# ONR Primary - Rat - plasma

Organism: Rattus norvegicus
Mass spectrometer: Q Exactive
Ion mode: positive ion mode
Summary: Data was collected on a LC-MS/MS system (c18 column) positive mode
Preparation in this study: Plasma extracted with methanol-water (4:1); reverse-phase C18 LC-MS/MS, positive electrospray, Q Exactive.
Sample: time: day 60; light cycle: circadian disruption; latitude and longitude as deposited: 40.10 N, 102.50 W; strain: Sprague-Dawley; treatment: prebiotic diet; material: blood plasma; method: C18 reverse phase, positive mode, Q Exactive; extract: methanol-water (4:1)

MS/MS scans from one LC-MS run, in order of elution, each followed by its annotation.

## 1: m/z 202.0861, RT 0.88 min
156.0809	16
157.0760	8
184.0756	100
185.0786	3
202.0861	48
Level 4: C12H11NO2 | [M+H]+.
Fragment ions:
- 156.0809 = C11H10N+ (CH2O2 lost)
- 184.0756 = C12H10NO+ (H2O lost)
- 202.0861 = precursor

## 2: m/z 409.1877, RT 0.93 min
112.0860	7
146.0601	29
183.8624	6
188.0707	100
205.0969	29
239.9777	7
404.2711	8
Ion formula C22H25N4O4+; adduct and structure open. Class: Indoles and derivatives. Confidence 0.99.
Possible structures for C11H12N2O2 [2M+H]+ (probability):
- Tryptophan, NC(Cc1c[nH]c2ccccc12)C(=O)O: 0.30
- other: 0.70
Fragment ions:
- 112.0860 = C5H10N3+
- 146.0601 = C9H8NO+
- 188.0707 = C11H10NO2+
- 205.0969 = C11H13N2O2+

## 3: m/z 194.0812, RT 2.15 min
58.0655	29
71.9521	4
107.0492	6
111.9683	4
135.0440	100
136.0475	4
Ion formula C10H12NO3+; adduct and structure open. Confidence 0.99.
Possible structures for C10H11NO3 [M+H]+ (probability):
- Phenylacetylglycine, O=C(O)CNC(=O)Cc1ccccc1: 0.22
- other: 0.78
Fragment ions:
- 58.0655 = C3H8N+
- 107.0492 = C7H7O+ (C3H5NO2 lost)
- 135.0440 = C8H7O2+ (C2H5NO lost)

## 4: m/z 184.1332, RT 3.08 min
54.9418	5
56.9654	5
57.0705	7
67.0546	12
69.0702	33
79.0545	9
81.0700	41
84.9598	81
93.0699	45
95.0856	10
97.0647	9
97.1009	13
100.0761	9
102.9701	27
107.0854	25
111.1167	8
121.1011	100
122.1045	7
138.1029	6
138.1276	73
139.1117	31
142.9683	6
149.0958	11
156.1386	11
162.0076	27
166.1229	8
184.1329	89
Ion formula C10H18NO2+; adduct and structure open. Confidence 0.99.
Possible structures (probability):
- 10-amino-10-oxodecanoic acid, NC(=O)CCCCCCCCC(=O)O as [M+H-H2O]+: 0.13
- azacycloundecane-2,11-dione, O=C1CCCCCCCCC(=O)N1 as [M+H]+: 0.04
- other: 0.83
Fragment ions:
- 57.0705 = C4H9+
- 67.0546 = C5H7+
- 69.0702 = C5H9+
- 79.0545 = C6H7+
- 81.0700 = C6H9+
- 93.0699 = C7H9+ (C3H9NO2 lost)
- 95.0856 = C7H11+ (C3H7NO2 lost)
- 97.0647 = C6H9O+ (C4H9NO lost)
- 97.1009 = C7H13+ (C3H5NO2 lost)
- 100.0761 = C5H10NO+ (C5H8O lost)
- 107.0854 = C8H11+ (C2H7NO2 lost)
- 111.1167 = C8H15+ (C2H3NO2 lost)
- 121.1011 = C9H13+ (CH5NO2 lost)
- 138.1276 = C9H16N+ (CH2O2 lost)
- 139.1117 = C9H15O+ (CH3NO lost)
- 149.0958 = C10H13O+ (H2O + NH3 lost)
- 156.1386 = C9H18NO+ (CO lost)
- 166.1229 = C10H16NO+ (H2O lost)
- 184.1329 = precursor

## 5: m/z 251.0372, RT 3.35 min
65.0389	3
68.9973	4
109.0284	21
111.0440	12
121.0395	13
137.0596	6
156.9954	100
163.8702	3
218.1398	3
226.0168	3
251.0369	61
C12H10O4S, seen as [M+H]+. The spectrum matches Bisphenol S, O=S(=O)(c1ccc(O)cc1)c1ccc(O)cc1 (MSI level 2). Compound class: Benzenoids / Benzene and substituted derivatives.
Fragment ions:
- 65.0389 = C5H5+
- 68.9973 = C3HO2+
- 109.0284 = C6H5O2+
- 111.0440 = C6H7O2+
- 156.9954 = C6H5O3S+ (C6H6O lost)
- 251.0369 = precursor

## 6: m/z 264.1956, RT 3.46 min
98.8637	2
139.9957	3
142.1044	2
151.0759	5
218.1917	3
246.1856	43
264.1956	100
Ion formula C16H26NO2+; adduct and structure open. Confidence 0.98.
Possible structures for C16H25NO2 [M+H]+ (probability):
- Fawcettimine, CC1CC2CC(=O)C3CCCN4CCCC23C4(O)C1: 0.16
- Lycodoline, CC1CC2CC(=O)C3CCCN4CCCC2(O)C34C1: 0.13
- CC1CC2CC3OC24C(O)CCN2CCCC3C24C1: 0.07
- other: 0.64
Fragment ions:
- 151.0759 = C9H11O2+
- 246.1856 = C16H24NO+ (H2O lost)
- 264.1956 = precursor

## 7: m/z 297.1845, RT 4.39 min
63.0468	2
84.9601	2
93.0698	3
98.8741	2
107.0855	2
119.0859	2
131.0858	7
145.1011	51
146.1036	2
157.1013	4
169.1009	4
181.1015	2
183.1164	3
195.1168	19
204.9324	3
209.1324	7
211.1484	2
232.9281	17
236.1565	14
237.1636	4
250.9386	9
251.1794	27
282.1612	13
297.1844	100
Ion formula C20H25O2+; adduct and structure open. Class: Prenol lipids. Confidence 1.00.
Fragment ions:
- 93.0698 = C7H9+
- 119.0859 = C9H11+
- 131.0858 = C10H11+
- 145.1011 = C11H13+
- 157.1013 = C12H13+
- 169.1009 = C13H13+
- 181.1015 = C14H13+
- 183.1164 = C14H15+
- 195.1168 = C15H15+
- 209.1324 = C16H17+ (C4H8O2 lost)
- 211.1484 = C16H19+ (C4H6O2 lost)
- 236.1565 = C18H20+•
- 237.1636 = C18H21+ (C2H4O2 lost)
- 251.1794 = C19H23+ (CH2O2 lost)
- 282.1612 = C19H22O2+•
- 297.1844 = precursor

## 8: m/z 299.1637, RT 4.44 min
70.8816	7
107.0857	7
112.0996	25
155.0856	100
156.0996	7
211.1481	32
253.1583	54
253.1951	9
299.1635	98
Ion formula C19H23O3+; adduct and structure open. Confidence 1.00.
Fragment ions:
- 107.0857 = C8H11+
- 155.0856 = C12H11+
- 211.1481 = C16H19+ (C3H4O3 lost)
- 253.1583 = C18H21O+ (CH2O2 lost)
- 299.1635 = precursor

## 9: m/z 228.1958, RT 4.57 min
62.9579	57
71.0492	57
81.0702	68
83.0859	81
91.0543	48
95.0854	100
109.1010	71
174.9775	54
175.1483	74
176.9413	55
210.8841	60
Ion formula C13H26NO2+; adduct and structure open. Confidence 1.00.
Fragment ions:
- 71.0492 = C4H7O+
- 81.0702 = C6H9+
- 83.0859 = C6H11+
- 91.0543 = C7H7+
- 95.0854 = C7H11+
- 109.1010 = C8H13+
- 175.1483 = C13H19+ (2 H2O + NH3 lost)

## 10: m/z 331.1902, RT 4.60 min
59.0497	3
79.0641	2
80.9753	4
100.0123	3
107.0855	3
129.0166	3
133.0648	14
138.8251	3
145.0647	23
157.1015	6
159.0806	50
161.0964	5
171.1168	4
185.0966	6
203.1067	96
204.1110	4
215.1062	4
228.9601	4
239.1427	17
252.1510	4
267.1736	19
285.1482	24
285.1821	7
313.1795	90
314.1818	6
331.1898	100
Ion formula C20H27O4+; adduct and structure open. Class: Prenol lipids. Confidence 1.00.
Fragment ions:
- 133.0648 = C9H9O+
- 145.0647 = C10H9O+
- 157.1015 = C12H13+
- 159.0806 = C11H11O+
- 161.0964 = C11H13O+
- 185.0966 = C13H13O+
- 203.1067 = C13H15O2+
- 239.1427 = C17H19O+ (C3H8O3 lost)
- 267.1736 = C19H23O+ (CH2O2 + H2O lost)
- 285.1482 = C18H21O3+ (C2H6O lost)
- 313.1795 = C20H25O3+ (H2O lost)
- 331.1898 = precursor

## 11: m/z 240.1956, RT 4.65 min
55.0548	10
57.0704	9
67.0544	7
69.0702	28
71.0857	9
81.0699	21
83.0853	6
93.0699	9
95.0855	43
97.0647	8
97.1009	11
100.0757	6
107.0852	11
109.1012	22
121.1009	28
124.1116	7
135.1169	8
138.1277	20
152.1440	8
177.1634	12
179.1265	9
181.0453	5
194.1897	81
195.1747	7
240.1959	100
Ion formula C14H26NO2+; adduct and structure open. Confidence 1.00.
Possible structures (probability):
- 14-amino-14-oxotetradecanoic acid, NC(=O)CCCCCCCCCCCCC(=O)O as [M+H-H2O]+ (in silico): 0.11
- azacyclopentadecane-2,15-dione, O=C1CCCCCCCCCCCCC(=O)N1 as [M+H]+: 0.09
- 13-cyanotridecanoic acid, N#CCCCCCCCCCCCCC(=O)O as [M+H]+: 0.05
- other: 0.75
Fragment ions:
- 55.0548 = C4H7+
- 57.0704 = C4H9+
- 67.0544 = C5H7+
- 69.0702 = C5H9+
- 71.0857 = C5H11+
- 81.0699 = C6H9+
- 83.0853 = C6H11+
- 93.0699 = C7H9+
- 95.0855 = C7H11+
- 97.0647 = C6H9O+
- 97.1009 = C7H13+
- 100.0757 = C5H10NO+
- 107.0852 = C8H11+
- 109.1012 = C8H13+
- 121.1009 = C9H13+
- 124.1116 = C8H14N+
- 135.1169 = C10H15+
- 138.1277 = C9H16N+
- 152.1440 = C10H18N+ (C4H8O2 lost)
- 177.1634 = C13H21+ (CH5NO2 lost)
- 194.1897 = C13H24N+ (CH2O2 lost)
- 195.1747 = C13H23O+ (CH3NO lost)
- 240.1959 = precursor

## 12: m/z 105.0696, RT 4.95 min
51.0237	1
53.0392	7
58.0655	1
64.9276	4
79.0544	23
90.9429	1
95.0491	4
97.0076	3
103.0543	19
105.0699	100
Ion formula C8H9+; adduct and structure open. Confidence 1.00.
Fragment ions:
- 53.0392 = C4H5+ (C4H4 lost)
- 79.0544 = C6H7+ (C2H2 lost)
- 105.0699 = precursor
